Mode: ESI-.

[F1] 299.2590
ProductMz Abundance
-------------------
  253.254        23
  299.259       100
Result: The ion is C18H35O3-. Class: Fatty Acyls.
Fragment ions: 253.254: C17H33O- loss of CH2O2 | 299.259: precursor

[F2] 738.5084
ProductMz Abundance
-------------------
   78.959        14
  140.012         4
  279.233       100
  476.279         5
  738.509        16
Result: Head-group and chain ions give phosphatidylethanolamine: PE 18:2_18:2, C41H74NO8P, [M-H]-. Chain lengths come from the fragments; sn-positions and double-bond positions are open.
Fragment ions: 78.959: O3P- | 140.012: C2H7NO4P- | 279.233: C18H31O2- | 476.279: C23H43NO7P- | 738.509: precursor

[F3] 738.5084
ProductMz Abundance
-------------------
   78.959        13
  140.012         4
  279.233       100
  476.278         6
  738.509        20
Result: PE 18:2_18:2, C41H74NO8P, [M-H]-; phosphatidylethanolamine by its class-specific fragments.
Fragment ions: 78.959: O3P- | 140.012: C2H7NO4P- | 279.233: C18H31O2- | 476.278: C23H43NO7P- | 738.509: precursor

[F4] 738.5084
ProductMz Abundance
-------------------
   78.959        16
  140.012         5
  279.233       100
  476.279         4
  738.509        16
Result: Fragments are those of a phosphatidylethanolamine. Mass fits PE 18:2_18:2, C41H74NO8P, as [M-H]-.
Fragment ions: 78.959: O3P- | 140.012: C2H7NO4P- | 279.233: C18H31O2- | 476.279: C23H43NO7P- | 738.509: precursor

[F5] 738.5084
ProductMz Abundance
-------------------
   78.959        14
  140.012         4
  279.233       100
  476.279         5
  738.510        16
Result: Lipid: PE 18:2_18:2 (C41H74NO8P, [M-H]-).
Fragment ions: 78.959: O3P- | 140.012: C2H7NO4P- | 279.233: C18H31O2- | 476.279: C23H43NO7P- | 738.510: precursor

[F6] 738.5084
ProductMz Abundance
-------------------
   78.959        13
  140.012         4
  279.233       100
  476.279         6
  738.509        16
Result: Fragments are those of a phosphatidylethanolamine. Mass fits PE 18:2_18:2, C41H74NO8P, as [M-H]-.
Fragment ions: 78.959: O3P- | 140.012: C2H7NO4P- | 279.233: C18H31O2- | 476.279: C23H43NO7P- | 738.509: precursor

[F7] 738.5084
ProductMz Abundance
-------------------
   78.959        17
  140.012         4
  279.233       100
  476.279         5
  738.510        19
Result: Likely formula C41H74NO8P ([M-H]-, ion C41H73NO8P-). Class: Glycerophospholipids.
Fragment ions: 78.959: O3P- | 140.012: C2H7NO4P- | 279.233: C18H31O2- | 476.279: C23H43NO7P- | 738.510: precursor

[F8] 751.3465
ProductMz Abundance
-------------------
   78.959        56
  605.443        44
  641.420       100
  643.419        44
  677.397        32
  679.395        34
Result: Not annotated.

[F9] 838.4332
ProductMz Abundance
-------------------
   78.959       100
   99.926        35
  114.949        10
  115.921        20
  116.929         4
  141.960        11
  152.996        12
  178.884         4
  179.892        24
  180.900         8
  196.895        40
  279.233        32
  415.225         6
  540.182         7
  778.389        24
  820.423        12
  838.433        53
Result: No confident match or formula.

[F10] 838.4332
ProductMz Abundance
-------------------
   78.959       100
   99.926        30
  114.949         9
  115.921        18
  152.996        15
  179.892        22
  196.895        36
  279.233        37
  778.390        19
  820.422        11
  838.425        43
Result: No annotation.

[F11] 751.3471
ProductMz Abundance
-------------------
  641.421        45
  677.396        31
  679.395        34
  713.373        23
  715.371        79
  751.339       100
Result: No annotation.

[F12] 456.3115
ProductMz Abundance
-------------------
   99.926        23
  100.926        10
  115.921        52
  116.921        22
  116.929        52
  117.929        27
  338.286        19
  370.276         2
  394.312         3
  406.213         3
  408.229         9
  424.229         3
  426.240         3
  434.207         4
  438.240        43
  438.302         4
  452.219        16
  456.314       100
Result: No annotation.

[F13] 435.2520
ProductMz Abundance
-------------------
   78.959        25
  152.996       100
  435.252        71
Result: C21H41O7P, seen as [M-H]-: LPA 18:1. The chain is known only by its carbons and double bonds. Compound class: lysophosphatidic acid.
Fragment ions: 78.959: O3P- | 152.996: C3H6O5P- | 435.252: precursor

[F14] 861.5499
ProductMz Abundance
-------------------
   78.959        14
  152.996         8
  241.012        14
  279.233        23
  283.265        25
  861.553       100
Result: Lipid: PI 18:0_18:2 (C45H83O13P, [M-H]-).
Fragment ions: 78.959: O3P- | 152.996: C3H6O5P- | 241.012: C6H10O8P- | 279.233: C18H31O2- | 283.265: C18H35O2- | 861.553: precursor

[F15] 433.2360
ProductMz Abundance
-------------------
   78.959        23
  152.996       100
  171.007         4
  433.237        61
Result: Likely formula C21H39O7P ([M-H]-, ion C21H38O7P-). Class: Glycerophospholipids.
Fragment ions: 78.959: O3P- | 152.996: C3H6O5P- | 171.007: C3H8O6P- | 433.237: precursor

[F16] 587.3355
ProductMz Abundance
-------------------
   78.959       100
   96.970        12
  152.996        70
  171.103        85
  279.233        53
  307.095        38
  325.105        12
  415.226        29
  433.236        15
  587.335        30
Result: The ion is C30H52O9P-. Class: Glycerophospholipids.
Fragment ions: 78.959: O3P- | 96.970: H2O4P- | 152.996: C3H6O5P- | 171.103: C9H15O3- | 279.233: C18H31O2- | 307.095: C12H20O7P- | 325.105: C12H22O8P- | 415.226: C21H36O6P- | 433.236: C21H38O7P- | 587.335: precursor

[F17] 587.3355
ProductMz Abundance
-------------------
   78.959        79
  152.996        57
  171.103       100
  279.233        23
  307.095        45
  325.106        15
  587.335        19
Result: The ion is C30H52O9P-. Class: Glycerophospholipids.
Fragment ions: 78.959: O3P- | 152.996: C3H6O5P- | 171.103: C9H15O3- | 279.233: C18H31O2- | 307.095: C12H20O7P- | 325.106: C12H22O8P- | 587.335: precursor

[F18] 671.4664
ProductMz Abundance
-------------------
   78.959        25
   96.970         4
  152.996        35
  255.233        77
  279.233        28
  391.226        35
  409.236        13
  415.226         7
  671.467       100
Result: Level 3: PA 16:0_18:2 | C37H69O8P | [M-H]-. Double-bond positions are not determined.
Fragment ions: 78.959: O3P- | 96.970: H2O4P- | 152.996: C3H6O5P- | 255.233: C16H31O2- | 279.233: C18H31O2- | 391.226: C19H36O6P- | 409.236: C19H38O7P- | 415.226: C21H36O6P- | 671.467: precursor

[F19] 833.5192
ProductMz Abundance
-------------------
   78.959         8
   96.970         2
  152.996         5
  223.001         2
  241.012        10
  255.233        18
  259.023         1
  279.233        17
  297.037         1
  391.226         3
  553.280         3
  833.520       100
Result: Head-group and chain ions give phosphatidylinositol: PI 16:0_18:2, C43H79O13P, [M-H]-. Chain lengths come from the fragments; sn-positions and double-bond positions are open.
Fragment ions: 78.959: O3P- | 96.970: H2O4P- | 152.996: C3H6O5P- | 223.001: C6H8O7P- | 241.012: C6H10O8P- | 255.233: C16H31O2- | 259.023: C6H12O9P- | 279.233: C18H31O2- | 391.226: C19H36O6P- | 553.280: C25H46O11P- | 833.520: precursor

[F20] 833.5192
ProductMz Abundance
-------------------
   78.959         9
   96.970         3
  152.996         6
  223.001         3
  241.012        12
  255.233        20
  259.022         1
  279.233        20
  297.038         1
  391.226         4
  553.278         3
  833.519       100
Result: Level 3: PI 16:0_18:2 | C43H79O13P | [M-H]-.
Fragment ions: 78.959: O3P- | 96.970: H2O4P- | 152.996: C3H6O5P- | 223.001: C6H8O7P- | 241.012: C6H10O8P- | 255.233: C16H31O2- | 259.022: C6H12O9P- | 279.233: C18H31O2- | 297.038: C9H14O9P- | 391.226: C19H36O6P- | 553.278: C25H46O11P- | 833.519: precursor

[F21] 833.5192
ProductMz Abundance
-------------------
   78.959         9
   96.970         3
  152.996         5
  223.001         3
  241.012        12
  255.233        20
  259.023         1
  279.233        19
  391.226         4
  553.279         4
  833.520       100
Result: phosphatidylinositol; PI 16:0_18:2; C43H79O13P; [M-H]-. Double-bond positions are not determined.
Fragment ions: 78.959: O3P- | 96.970: H2O4P- | 152.996: C3H6O5P- | 223.001: C6H8O7P- | 241.012: C6H10O8P- | 255.233: C16H31O2- | 259.023: C6H12O9P- | 279.233: C18H31O2- | 391.226: C19H36O6P- | 553.279: C25H46O11P- | 833.520: precursor

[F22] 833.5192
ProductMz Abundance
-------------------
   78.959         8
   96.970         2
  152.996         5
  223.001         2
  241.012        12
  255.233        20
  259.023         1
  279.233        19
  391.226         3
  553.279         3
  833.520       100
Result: Fragments are those of a phosphatidylinositol. Mass fits PI 16:0_18:2, C43H79O13P, as [M-H]-.
Fragment ions: 78.959: O3P- | 96.970: H2O4P- | 152.996: C3H6O5P- | 223.001: C6H8O7P- | 241.012: C6H10O8P- | 255.233: C16H31O2- | 259.023: C6H12O9P- | 279.233: C18H31O2- | 391.226: C19H36O6P- | 553.279: C25H46O11P- | 833.520: precursor
